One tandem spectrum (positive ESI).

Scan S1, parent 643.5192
640.5657=11
625.5096=12 C36H62FN8+ (loss of H2O)
520.5043=25 C30H62N7+ (loss of C6H2FNO)
519.4954=42
518.4911=100
502.4948=12
501.4824=25
500.4803=65 C27H59FN7+ (loss of C9H5NO)
280.2487=11 C15H30N5+
262.2391=33
Assignment: Best formula C36H63FN8O as [M+H]+; not identified further. Retention time: 543 s.

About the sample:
Listed for the study as a whole: Sarcophyton glaucum, Sarcophyton trocheliophorum
Mass spectrometer: maXis
Study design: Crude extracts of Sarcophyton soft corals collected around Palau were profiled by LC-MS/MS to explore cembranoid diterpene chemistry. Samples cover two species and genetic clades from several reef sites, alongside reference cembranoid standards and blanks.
Method: C18 reverse phase, ESI positive, maXis
Study: Sarcophyton coral samples from Palau
Accession: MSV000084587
